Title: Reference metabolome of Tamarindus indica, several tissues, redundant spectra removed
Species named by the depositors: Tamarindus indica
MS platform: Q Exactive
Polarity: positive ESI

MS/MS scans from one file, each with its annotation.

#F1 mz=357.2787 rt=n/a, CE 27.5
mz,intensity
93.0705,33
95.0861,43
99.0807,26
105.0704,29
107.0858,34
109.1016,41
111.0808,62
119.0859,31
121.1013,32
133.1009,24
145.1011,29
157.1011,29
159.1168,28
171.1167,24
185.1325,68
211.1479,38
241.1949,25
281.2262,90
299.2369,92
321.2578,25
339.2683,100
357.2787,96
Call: Composition C24H37O2+; not identified further.
Assigned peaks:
  m/z 357.2787 C24H37O2+ (precursor)
  m/z 339.2683 C24H35O+ loss of H2O
  m/z 321.2578 C24H33+ loss of 2 H2O
  m/z 299.2369 C21H31O+ loss of C3H6O
  m/z 281.2262 C21H29+ loss of C3H8O2
  m/z 241.1949 C18H25+
  m/z 211.1479 C16H19+
  m/z 185.1325 C14H17+
  m/z 171.1167 C13H15+
  m/z 159.1168 C12H15+
  m/z 157.1011 C12H13+
  m/z 145.1011 C11H13+
  m/z 133.1009 C10H13+
  m/z 121.1013 C9H13+
  m/z 119.0859 C9H11+
  m/z 111.0808 C7H11O+
  m/z 109.1016 C8H13+
  m/z 107.0858 C8H11+
  m/z 105.0704 C8H9+
  m/z 99.0807 C6H11O+
  m/z 95.0861 C7H11+
  m/z 93.0705 C7H9+

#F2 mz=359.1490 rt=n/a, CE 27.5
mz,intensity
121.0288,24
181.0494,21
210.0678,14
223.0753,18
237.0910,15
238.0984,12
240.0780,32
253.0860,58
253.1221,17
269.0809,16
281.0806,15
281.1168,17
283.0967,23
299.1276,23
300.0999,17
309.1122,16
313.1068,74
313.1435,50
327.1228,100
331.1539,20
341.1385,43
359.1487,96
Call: Ion C20H23O6+, likely [M+H]+ of C20H22O6; structure open. Likely class: 2-arylbenzofuran flavonoids.
Chance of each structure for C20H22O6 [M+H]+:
  0.44 COc1cc(-c2cc3cc(CCCO)cc(OC)c3o2)cc(OC)c1O
  0.56 none of these
Assigned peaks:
  m/z 359.1487 C20H23O6+ (precursor)
  m/z 341.1385 C20H21O5+ loss of H2O
  m/z 331.1539 C19H23O5+ loss of CO
  m/z 327.1228 C19H19O5+ loss of CH4O
  m/z 313.1435 C19H21O4+ loss of CH2O2
  m/z 313.1068 C18H17O5+ loss of C2H6O
  m/z 309.1122 C19H17O4+ loss of CH6O2
  m/z 300.0999 C17H16O5+•
  m/z 299.1276 C18H19O4+ loss of C2H4O2
  m/z 283.0967 C17H15O4+ loss of C3H8O2
  m/z 281.1168 C18H17O3+ loss of C2H6O3
  m/z 281.0806 C17H13O4+ loss of C3H10O2
  m/z 269.0809 C16H13O4+ loss of C4H10O2
  m/z 253.1221 C17H17O2+
  m/z 253.0860 C16H13O3+
  m/z 240.0780 C15H12O3+•
  m/z 238.0984 C16H14O2+•
  m/z 237.0910 C16H13O2+
  m/z 223.0753 C15H11O2+
  m/z 210.0678 C14H10O2+•
  m/z 181.0494 C9H9O4+
  m/z 121.0288 C7H5O2+

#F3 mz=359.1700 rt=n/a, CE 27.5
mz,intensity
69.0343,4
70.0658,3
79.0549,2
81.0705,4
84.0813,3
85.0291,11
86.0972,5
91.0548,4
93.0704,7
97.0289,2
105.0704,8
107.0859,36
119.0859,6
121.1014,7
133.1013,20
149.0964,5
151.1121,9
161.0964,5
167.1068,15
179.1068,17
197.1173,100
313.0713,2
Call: Ion C17H27O8+, likely [M+H]+ of C17H26O8; structure open.
Assigned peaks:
  m/z 197.1173 C11H17O3+
  m/z 179.1068 C11H15O2+
  m/z 167.1068 C10H15O2+
  m/z 161.0964 C11H13O+
  m/z 151.1121 C10H15O+
  m/z 149.0964 C10H13O+
  m/z 133.1013 C10H13+
  m/z 121.1014 C9H13+
  m/z 119.0859 C9H11+
  m/z 107.0859 C8H11+
  m/z 105.0704 C8H9+
  m/z 93.0704 C7H9+
  m/z 91.0548 C7H7+
  m/z 85.0291 C4H5O2+
  m/z 81.0705 C6H9+

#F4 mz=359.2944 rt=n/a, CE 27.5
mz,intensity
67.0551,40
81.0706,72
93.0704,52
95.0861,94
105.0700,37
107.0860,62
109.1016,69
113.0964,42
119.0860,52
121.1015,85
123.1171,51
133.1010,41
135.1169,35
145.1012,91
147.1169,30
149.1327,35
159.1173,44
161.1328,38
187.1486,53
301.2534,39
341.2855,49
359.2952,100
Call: Composition C24H39O2+; not identified further.
Assigned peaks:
  m/z 359.2952 C24H39O2+ (precursor)
  m/z 301.2534 C21H33O+ loss of C3H6O
  m/z 187.1486 C14H19+
  m/z 161.1328 C12H17+
  m/z 159.1173 C12H15+
  m/z 149.1327 C11H17+
  m/z 147.1169 C11H15+
  m/z 145.1012 C11H13+
  m/z 135.1169 C10H15+
  m/z 133.1010 C10H13+
  m/z 123.1171 C9H15+
  m/z 121.1015 C9H13+
  m/z 119.0860 C9H11+
  m/z 113.0964 C7H13O+
  m/z 109.1016 C8H13+
  m/z 107.0860 C8H11+
  m/z 105.0700 C8H9+
  m/z 95.0861 C7H11+
  m/z 93.0704 C7H9+
  m/z 81.0706 C6H9+
  m/z 67.0551 C5H7+

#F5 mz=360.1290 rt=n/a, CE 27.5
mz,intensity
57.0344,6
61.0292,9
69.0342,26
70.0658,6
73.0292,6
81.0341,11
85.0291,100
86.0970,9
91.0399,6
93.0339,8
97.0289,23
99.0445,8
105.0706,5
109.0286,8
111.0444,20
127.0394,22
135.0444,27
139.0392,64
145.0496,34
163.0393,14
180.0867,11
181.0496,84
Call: Ion C15H22NO9+, likely [M+NH4]+ of C15H18O9; structure open.
Assigned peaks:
  m/z 181.0496 C9H9O4+
  m/z 180.0867 C6H14NO5+
  m/z 163.0393 C9H7O3+
  m/z 145.0496 C6H9O4+
  m/z 139.0392 C7H7O3+
  m/z 135.0444 C8H7O2+
  m/z 127.0394 C6H7O3+
  m/z 111.0444 C6H7O2+
  m/z 109.0286 C6H5O2+
  m/z 105.0706 C8H9+
  m/z 99.0445 C5H7O2+
  m/z 97.0289 C5H5O2+
  m/z 93.0339 C6H5O+
  m/z 91.0399 C3H7O3+
  m/z 85.0291 C4H5O2+
  m/z 81.0341 C5H5O+
  m/z 73.0292 C3H5O2+
  m/z 69.0342 C4H5O+
  m/z 61.0292 C2H5O2+
  m/z 57.0344 C3H5O+

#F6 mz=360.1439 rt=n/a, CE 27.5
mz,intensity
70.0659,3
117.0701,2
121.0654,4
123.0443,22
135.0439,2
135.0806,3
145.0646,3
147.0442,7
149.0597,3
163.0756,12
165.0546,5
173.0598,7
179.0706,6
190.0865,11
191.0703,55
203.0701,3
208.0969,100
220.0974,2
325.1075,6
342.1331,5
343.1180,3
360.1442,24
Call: Ion C19H22NO6+, likely [M+H]+ of C19H21NO6; structure open.
Chance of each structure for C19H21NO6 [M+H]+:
  0.12 Oc1ccc(C2Oc3cc(O)c(C4CCCN4)c(O)c3CC2O)cc1O (in silico)
  0.03 Oc1ccc(C2Oc3c(c(O)cc(O)c3C3CCCN3)CC2O)cc1O (in silico)
  0.85 none of these
Assigned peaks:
  m/z 360.1442 C19H22NO6+ (precursor)
  m/z 342.1331 C19H20NO5+ loss of H2O
  m/z 325.1075 C19H17O5+ loss of H2O + NH3
  m/z 208.0969 C11H14NO3+
  m/z 191.0703 C11H11O3+
  m/z 190.0865 C11H12NO2+
  m/z 179.0706 C10H11O3+
  m/z 173.0598 C11H9O2+
  m/z 165.0546 C9H9O3+
  m/z 163.0756 C10H11O2+
  m/z 147.0442 C9H7O2+
  m/z 123.0443 C7H7O2+

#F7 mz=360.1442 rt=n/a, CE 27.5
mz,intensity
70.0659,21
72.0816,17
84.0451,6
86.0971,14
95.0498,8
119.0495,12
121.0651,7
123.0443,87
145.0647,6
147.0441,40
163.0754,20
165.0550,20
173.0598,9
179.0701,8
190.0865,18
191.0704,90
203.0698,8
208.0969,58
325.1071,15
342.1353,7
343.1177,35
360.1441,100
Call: Composition C19H22NO6+; not identified further.
Assigned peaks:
  m/z 360.1441 C19H22NO6+ (precursor)
  m/z 343.1177 C19H19O6+ loss of NH3
  m/z 325.1071 C19H17O5+ loss of H2O + NH3
  m/z 208.0969 C11H14NO3+
  m/z 203.0698 C12H11O3+
  m/z 191.0704 C11H11O3+
  m/z 190.0865 C11H12NO2+
  m/z 179.0701 C10H11O3+
  m/z 173.0598 C11H9O2+
  m/z 165.0550 C9H9O3+
  m/z 163.0754 C10H11O2+
  m/z 147.0441 C9H7O2+
  m/z 145.0647 C10H9O+
  m/z 123.0443 C7H7O2+
  m/z 121.0651 C8H9O+
  m/z 119.0495 C8H7O+
  m/z 95.0498 C6H7O+
  m/z 86.0971 C5H12N+
  m/z 84.0451 C4H6NO+
  m/z 72.0816 C4H10N+
  m/z 70.0659 C4H8N+

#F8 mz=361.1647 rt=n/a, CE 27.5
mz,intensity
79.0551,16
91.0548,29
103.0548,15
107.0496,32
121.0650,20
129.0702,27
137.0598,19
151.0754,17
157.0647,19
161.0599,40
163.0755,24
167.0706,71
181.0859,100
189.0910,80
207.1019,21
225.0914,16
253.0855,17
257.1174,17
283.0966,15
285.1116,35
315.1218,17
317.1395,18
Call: Composition C20H25O6+; not identified further.
Assigned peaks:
  m/z 317.1395 C18H21O5+ loss of C2H4O
  m/z 285.1116 C17H17O4+ loss of C3H8O2
  m/z 283.0966 C17H15O4+ loss of C3H10O2
  m/z 257.1174 C16H17O3+
  m/z 225.0914 C15H13O2+
  m/z 207.1019 C12H15O3+
  m/z 189.0910 C12H13O2+
  m/z 181.0859 C10H13O3+
  m/z 167.0706 C9H11O3+
  m/z 163.0755 C10H11O2+
  m/z 161.0599 C10H9O2+
  m/z 157.0647 C11H9O+
  m/z 151.0754 C9H11O2+
  m/z 137.0598 C8H9O2+
  m/z 129.0702 C10H9+
  m/z 121.0650 C8H9O+
  m/z 107.0496 C7H7O+
  m/z 103.0548 C8H7+
  m/z 91.0548 C7H7+
  m/z 79.0551 C6H7+

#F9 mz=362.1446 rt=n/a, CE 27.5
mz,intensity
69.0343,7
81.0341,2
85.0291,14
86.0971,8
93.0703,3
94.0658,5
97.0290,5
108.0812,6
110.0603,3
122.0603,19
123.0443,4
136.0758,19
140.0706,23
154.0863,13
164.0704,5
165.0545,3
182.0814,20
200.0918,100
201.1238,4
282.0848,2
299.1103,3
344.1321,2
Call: Composition C15H24NO9+; not identified further.
Assigned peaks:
  m/z 200.0918 C9H14NO4+
  m/z 182.0814 C9H12NO3+
  m/z 164.0704 C9H10NO2+
  m/z 154.0863 C8H12NO2+
  m/z 140.0706 C7H10NO2+
  m/z 136.0758 C8H10NO+
  m/z 123.0443 C7H7O2+
  m/z 122.0603 C7H8NO+
  m/z 108.0812 C7H10N+
  m/z 97.0290 C5H5O2+
  m/z 94.0658 C6H8N+
  m/z 86.0971 C5H12N+
  m/z 85.0291 C4H5O2+
  m/z 69.0343 C4H5O+

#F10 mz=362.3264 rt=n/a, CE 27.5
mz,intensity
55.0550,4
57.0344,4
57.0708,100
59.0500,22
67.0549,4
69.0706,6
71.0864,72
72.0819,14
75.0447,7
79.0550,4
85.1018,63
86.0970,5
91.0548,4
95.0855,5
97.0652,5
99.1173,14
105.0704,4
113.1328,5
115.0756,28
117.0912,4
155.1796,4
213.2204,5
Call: Ion C20H44NO4+, likely [M+NH4]+ of C20H40O4; structure open.
Assigned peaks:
  m/z 155.1796 C11H23+
  m/z 117.0912 C6H13O2+
  m/z 115.0756 C6H11O2+
  m/z 113.1328 C8H17+
  m/z 105.0704 C8H9+
  m/z 99.1173 C7H15+
  m/z 97.0652 C6H9O+
  m/z 95.0855 C7H11+
  m/z 91.0548 C7H7+
  m/z 85.1018 C6H13+
  m/z 75.0447 C3H7O2+
  m/z 71.0864 C5H11+
  m/z 69.0706 C5H9+
  m/z 67.0549 C5H7+
  m/z 59.0500 C3H7O+
  m/z 57.0708 C4H9+
  m/z 57.0344 C3H5O+

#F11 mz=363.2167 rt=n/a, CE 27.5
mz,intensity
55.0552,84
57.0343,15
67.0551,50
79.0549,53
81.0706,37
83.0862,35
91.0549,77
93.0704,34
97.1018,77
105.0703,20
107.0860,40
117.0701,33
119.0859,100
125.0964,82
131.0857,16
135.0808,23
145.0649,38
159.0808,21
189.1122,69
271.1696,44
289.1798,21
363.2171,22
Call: Composition C21H31O5+; not identified further.
Assigned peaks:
  m/z 363.2171 C21H31O5+ (precursor)
  m/z 289.1798 C18H25O3+ loss of C3H6O2
  m/z 271.1696 C18H23O2+ loss of C3H8O3
  m/z 189.1122 C9H17O4+
  m/z 159.0808 C11H11O+
  m/z 145.0649 C10H9O+
  m/z 135.0808 C9H11O+
  m/z 131.0857 C10H11+
  m/z 125.0964 C8H13O+
  m/z 119.0859 C9H11+
  m/z 117.0701 C9H9+
  m/z 107.0860 C8H11+
  m/z 105.0703 C8H9+
  m/z 97.1018 C7H13+
  m/z 93.0704 C7H9+
  m/z 91.0549 C7H7+
  m/z 83.0862 C6H11+
  m/z 81.0706 C6H9+
  m/z 79.0549 C6H7+
  m/z 67.0551 C5H7+
  m/z 57.0343 C3H5O+
  m/z 55.0552 C4H7+

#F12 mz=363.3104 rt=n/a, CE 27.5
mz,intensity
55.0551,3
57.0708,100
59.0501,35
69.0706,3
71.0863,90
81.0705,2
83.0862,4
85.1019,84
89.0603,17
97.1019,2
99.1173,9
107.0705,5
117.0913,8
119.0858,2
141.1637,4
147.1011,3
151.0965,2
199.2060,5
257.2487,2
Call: Ion C20H43O5+, likely [M+H]+ of C20H42O5; structure open. Likely class: Organooxygen compounds.
Chance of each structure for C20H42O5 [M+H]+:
  0.15 CCCCCCCCCCOCC(C)OCC(C)OCCOCCO (in silico)
  0.85 none of these
Assigned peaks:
  m/z 199.2060 C13H27O+
  m/z 117.0913 C6H13O2+
  m/z 107.0705 C4H11O3+
  m/z 99.1173 C7H15+
  m/z 85.1019 C6H13+
  m/z 71.0863 C5H11+
  m/z 59.0501 C3H7O+
  m/z 57.0708 C4H9+

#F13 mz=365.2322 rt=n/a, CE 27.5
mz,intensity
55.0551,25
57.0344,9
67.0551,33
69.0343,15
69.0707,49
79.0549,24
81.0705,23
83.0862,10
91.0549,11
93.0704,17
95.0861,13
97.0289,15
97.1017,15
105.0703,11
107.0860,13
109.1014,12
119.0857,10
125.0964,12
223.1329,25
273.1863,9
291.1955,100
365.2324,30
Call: Composition C21H33O5+; not identified further.
Assigned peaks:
  m/z 365.2324 C21H33O5+ (precursor)
  m/z 291.1955 C18H27O3+ loss of C3H6O2
  m/z 273.1863 C18H25O2+ loss of C3H8O3
  m/z 223.1329 C13H19O3+
  m/z 125.0964 C8H13O+
  m/z 119.0857 C9H11+
  m/z 109.1014 C8H13+
  m/z 107.0860 C8H11+
  m/z 105.0703 C8H9+
  m/z 97.1017 C7H13+
  m/z 97.0289 C5H5O2+
  m/z 95.0861 C7H11+
  m/z 93.0704 C7H9+
  m/z 91.0549 C7H7+
  m/z 83.0862 C6H11+
  m/z 81.0705 C6H9+
  m/z 79.0549 C6H7+
  m/z 69.0707 C5H9+
  m/z 69.0343 C4H5O+
  m/z 67.0551 C5H7+
  m/z 57.0344 C3H5O+
  m/z 55.0551 C4H7+

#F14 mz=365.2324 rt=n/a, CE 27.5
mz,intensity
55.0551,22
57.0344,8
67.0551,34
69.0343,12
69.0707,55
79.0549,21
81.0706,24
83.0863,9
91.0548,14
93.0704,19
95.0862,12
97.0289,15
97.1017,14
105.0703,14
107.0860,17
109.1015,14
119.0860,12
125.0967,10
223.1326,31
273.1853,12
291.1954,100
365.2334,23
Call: Composition C21H33O5+; not identified further.
Assigned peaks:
  m/z 365.2334 C21H33O5+ (precursor)
  m/z 291.1954 C18H27O3+ loss of C3H6O2
  m/z 273.1853 C18H25O2+ loss of C3H8O3
  m/z 223.1326 C13H19O3+
  m/z 125.0967 C8H13O+
  m/z 119.0860 C9H11+
  m/z 109.1015 C8H13+
  m/z 107.0860 C8H11+
  m/z 105.0703 C8H9+
  m/z 97.1017 C7H13+
  m/z 97.0289 C5H5O2+
  m/z 95.0862 C7H11+
  m/z 93.0704 C7H9+
  m/z 91.0548 C7H7+
  m/z 83.0863 C6H11+
  m/z 81.0706 C6H9+
  m/z 79.0549 C6H7+
  m/z 69.0707 C5H9+
  m/z 69.0343 C4H5O+
  m/z 67.0551 C5H7+
  m/z 57.0344 C3H5O+
  m/z 55.0551 C4H7+

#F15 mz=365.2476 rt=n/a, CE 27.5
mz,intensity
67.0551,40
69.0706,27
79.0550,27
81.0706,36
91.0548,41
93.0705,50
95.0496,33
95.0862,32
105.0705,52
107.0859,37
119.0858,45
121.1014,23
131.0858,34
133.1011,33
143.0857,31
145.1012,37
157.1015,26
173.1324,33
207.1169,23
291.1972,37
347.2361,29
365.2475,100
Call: Composition C25H33O2+; not identified further.
Assigned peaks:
  m/z 365.2475 C25H33O2+ (precursor)
  m/z 207.1169 C16H15+
  m/z 173.1324 C13H17+
  m/z 157.1015 C12H13+
  m/z 145.1012 C11H13+
  m/z 143.0857 C11H11+
  m/z 133.1011 C10H13+
  m/z 131.0858 C10H11+
  m/z 121.1014 C9H13+
  m/z 119.0858 C9H11+
  m/z 107.0859 C8H11+
  m/z 105.0705 C8H9+
  m/z 95.0862 C7H11+
  m/z 95.0496 C6H7O+
  m/z 93.0705 C7H9+
  m/z 91.0548 C7H7+
  m/z 81.0706 C6H9+
  m/z 79.0550 C6H7+
  m/z 69.0706 C5H9+
  m/z 67.0551 C5H7+

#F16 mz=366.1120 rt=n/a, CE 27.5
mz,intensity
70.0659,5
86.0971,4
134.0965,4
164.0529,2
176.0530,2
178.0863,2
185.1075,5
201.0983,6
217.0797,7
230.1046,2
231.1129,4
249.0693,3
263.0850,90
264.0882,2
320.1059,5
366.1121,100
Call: Ion C16H20N3O5S+, likely [M+H]+ of C16H19N3O5S; structure open. Likely class: Carboxylic acids and derivatives.
Assigned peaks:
  m/z 366.1121 C16H20N3O5S+ (precursor)
  m/z 320.1059 C15H18N3O3S+ loss of CH2O2
  m/z 263.0850 C13H15N2O2S+
  m/z 217.0797 C12H13N2S+
  m/z 185.1075 C12H13N2+
  m/z 134.0965 C9H12N+
  m/z 86.0971 C5H12N+
  m/z 70.0659 C4H8N+

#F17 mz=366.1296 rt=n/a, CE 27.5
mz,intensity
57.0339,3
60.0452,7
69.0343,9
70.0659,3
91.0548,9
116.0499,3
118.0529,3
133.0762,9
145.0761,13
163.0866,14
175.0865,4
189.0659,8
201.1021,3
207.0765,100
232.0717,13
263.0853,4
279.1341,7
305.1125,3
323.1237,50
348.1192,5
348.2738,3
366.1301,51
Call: Ion C16H20N3O7+, likely [M+H]+ of C16H19N3O7; structure open.
Assigned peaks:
  m/z 366.1301 C16H20N3O7+ (precursor)
  m/z 348.1192 C16H18N3O6+ loss of H2O
  m/z 323.1237 C15H19N2O6+ loss of HNCO
  m/z 279.1341 C14H19N2O4+ loss of C2HNO3
  m/z 232.0717 C11H10N3O3+
  m/z 207.0765 C10H11N2O3+
  m/z 189.0659 C10H9N2O2+
  m/z 175.0865 C10H11N2O+
  m/z 163.0866 C9H11N2O+
  m/z 145.0761 C9H9N2+
  m/z 133.0762 C8H9N2+
  m/z 91.0548 C7H7+
  m/z 69.0343 C4H5O+
  m/z 60.0452 C2H6NO+

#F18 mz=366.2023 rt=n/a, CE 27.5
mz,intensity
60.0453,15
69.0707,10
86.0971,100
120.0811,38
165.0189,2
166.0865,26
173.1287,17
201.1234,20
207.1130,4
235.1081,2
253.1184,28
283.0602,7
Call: Ion C18H28N3O5+, likely [M+H]+ of C18H27N3O5; structure open. Likely class: Polypeptides.
Chance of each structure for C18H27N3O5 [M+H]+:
  0.50 Ile-Ser-Phe, CCC(C)C(N)C(=O)NC(CO)C(=O)NC(Cc1ccccc1)C(=O)O
  0.12 Leu-Ser-Phe, CC(C)CC(N)C(=O)NC(CO)C(=O)NC(Cc1ccccc1)C(=O)O
  0.38 none of these
Assigned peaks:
  m/z 253.1184 C12H17N2O4+
  m/z 207.1130 C11H15N2O2+
  m/z 201.1234 C9H17N2O3+
  m/z 173.1287 C8H17N2O2+
  m/z 166.0865 C9H12NO2+
  m/z 120.0811 C8H10N+
  m/z 86.0971 C5H12N+
  m/z 69.0707 C5H9+
  m/z 60.0453 C2H6NO+

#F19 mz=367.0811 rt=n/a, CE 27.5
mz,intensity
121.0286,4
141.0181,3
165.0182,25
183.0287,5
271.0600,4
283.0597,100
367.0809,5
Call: Best ion formula, uncertain: C20H15O7+.
Assigned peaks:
  m/z 367.0809 C20H15O7+ (precursor)
  m/z 283.0597 C16H11O5+ loss of C4H4O2
  m/z 271.0600 C15H11O5+ loss of C5H4O2
  m/z 183.0287 C8H7O5+
  m/z 165.0182 C8H5O4+
  m/z 121.0286 C7H5O2+

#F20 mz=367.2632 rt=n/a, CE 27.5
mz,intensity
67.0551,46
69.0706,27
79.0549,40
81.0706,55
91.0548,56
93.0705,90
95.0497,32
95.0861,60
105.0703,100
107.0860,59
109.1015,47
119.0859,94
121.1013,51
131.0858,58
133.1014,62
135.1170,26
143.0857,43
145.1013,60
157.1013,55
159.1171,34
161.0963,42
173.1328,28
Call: Composition C25H35O2+; not identified further. Likely class: Prenol lipids.
Chance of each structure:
  0.19 CC(C=O)=CC=CC=C(C)C=CC=C(C)C=CC1C(C)=CC(O)CC1(C)C as [M+H]+
  0.08 CC(C=O)=CC=CC=C(C)C=CC=C(C)C=CC1(O)C(C)(C)CCCC1(C)O as [M+H-H2O]+
  0.73 none of these
Assigned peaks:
  m/z 173.1328 C13H17+
  m/z 161.0963 C11H13O+
  m/z 159.1171 C12H15+
  m/z 157.1013 C12H13+
  m/z 145.1013 C11H13+
  m/z 143.0857 C11H11+
  m/z 135.1170 C10H15+
  m/z 133.1014 C10H13+
  m/z 131.0858 C10H11+
  m/z 121.1013 C9H13+
  m/z 119.0859 C9H11+
  m/z 109.1015 C8H13+
  m/z 107.0860 C8H11+
  m/z 105.0703 C8H9+
  m/z 95.0861 C7H11+
  m/z 95.0497 C6H7O+
  m/z 93.0705 C7H9+
  m/z 91.0548 C7H7+
  m/z 81.0706 C6H9+
  m/z 79.0549 C6H7+
  m/z 69.0706 C5H9+
  m/z 67.0551 C5H7+

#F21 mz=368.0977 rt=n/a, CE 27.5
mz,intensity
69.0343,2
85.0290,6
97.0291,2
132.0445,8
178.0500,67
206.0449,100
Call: Composition C16H18NO9+; not identified further.
Assigned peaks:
  m/z 206.0449 C10H8NO4+
  m/z 178.0500 C9H8NO3+
  m/z 132.0445 C8H6NO+
  m/z 85.0290 C4H5O2+

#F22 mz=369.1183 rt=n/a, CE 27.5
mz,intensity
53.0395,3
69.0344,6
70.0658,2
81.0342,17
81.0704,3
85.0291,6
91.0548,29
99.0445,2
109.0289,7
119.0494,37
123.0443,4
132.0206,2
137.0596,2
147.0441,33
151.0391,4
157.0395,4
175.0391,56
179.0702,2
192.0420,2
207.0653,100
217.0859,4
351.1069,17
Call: Composition C17H21O9+; not identified further. Likely class: Cinnamic acids and derivatives.
Assigned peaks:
  m/z 207.0653 C11H11O4+
  m/z 175.0391 C10H7O3+
  m/z 151.0391 C8H7O3+
  m/z 147.0441 C9H7O2+
  m/z 119.0494 C8H7O+
  m/z 109.0289 C6H5O2+
  m/z 91.0548 C7H7+
  m/z 85.0291 C4H5O2+
  m/z 81.0342 C5H5O+
  m/z 69.0344 C4H5O+

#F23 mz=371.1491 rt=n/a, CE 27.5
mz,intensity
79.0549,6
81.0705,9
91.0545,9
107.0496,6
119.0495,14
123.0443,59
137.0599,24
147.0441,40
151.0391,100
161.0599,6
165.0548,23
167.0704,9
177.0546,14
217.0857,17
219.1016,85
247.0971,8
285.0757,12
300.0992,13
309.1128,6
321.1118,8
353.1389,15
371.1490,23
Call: Composition C21H23O6+; not identified further.
Assigned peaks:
  m/z 371.1490 C21H23O6+ (precursor)
  m/z 353.1389 C21H21O5+ loss of H2O
  m/z 321.1118 C20H17O4+ loss of CH6O2
  m/z 309.1128 C19H17O4+ loss of C2H6O2
  m/z 300.0992 C17H16O5+•
  m/z 285.0757 C16H13O5+ loss of C5H10O
  m/z 247.0971 C14H15O4+
  m/z 219.1016 C13H15O3+
  m/z 217.0857 C13H13O3+
  m/z 177.0546 C10H9O3+
  m/z 167.0704 C9H11O3+
  m/z 165.0548 C9H9O3+
  m/z 161.0599 C10H9O2+
  m/z 151.0391 C8H7O3+
  m/z 147.0441 C9H7O2+
  m/z 137.0599 C8H9O2+
  m/z 123.0443 C7H7O2+
  m/z 119.0495 C8H7O+
  m/z 107.0496 C7H7O+
  m/z 91.0545 C7H7+
  m/z 81.0705 C6H9+
  m/z 79.0549 C6H7+

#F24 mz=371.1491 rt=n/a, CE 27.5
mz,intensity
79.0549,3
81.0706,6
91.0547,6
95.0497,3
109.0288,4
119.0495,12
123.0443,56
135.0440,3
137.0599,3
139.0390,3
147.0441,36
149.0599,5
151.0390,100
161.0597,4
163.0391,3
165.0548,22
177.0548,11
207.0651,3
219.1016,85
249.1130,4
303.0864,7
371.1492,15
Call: Composition C21H23O6+; not identified further. Likely class: Flavonoids.
Assigned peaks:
  m/z 371.1492 C21H23O6+ (precursor)
  m/z 303.0864 C16H15O6+ loss of C5H8
  m/z 219.1016 C13H15O3+
  m/z 177.0548 C10H9O3+
  m/z 165.0548 C9H9O3+
  m/z 151.0390 C8H7O3+
  m/z 149.0599 C9H9O2+
  m/z 147.0441 C9H7O2+
  m/z 123.0443 C7H7O2+
  m/z 119.0495 C8H7O+
  m/z 91.0547 C7H7+
  m/z 81.0706 C6H9+

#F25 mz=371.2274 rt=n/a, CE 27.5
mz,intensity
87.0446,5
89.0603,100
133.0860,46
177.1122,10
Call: C16H34O9, seen as [M+H]+; assigned to Octaethylene glycol, OCCOCCOCCOCCOCCOCCOCCOCCO. Likely class: Organooxygen compounds.
Chance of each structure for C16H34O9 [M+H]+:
  0.92 Octaethylene glycol, OCCOCCOCCOCCOCCOCCOCCOCCO
  0.08 none of these
Assigned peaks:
  m/z 177.1122 C8H17O4+ (piece *CCOCCOCCOCCO)
  m/z 133.0860 C6H13O3+ (piece *CCOCCOCCO)
  m/z 89.0603 C4H9O2+ (piece *CCOCCO)
  m/z 87.0446 C4H7O2+
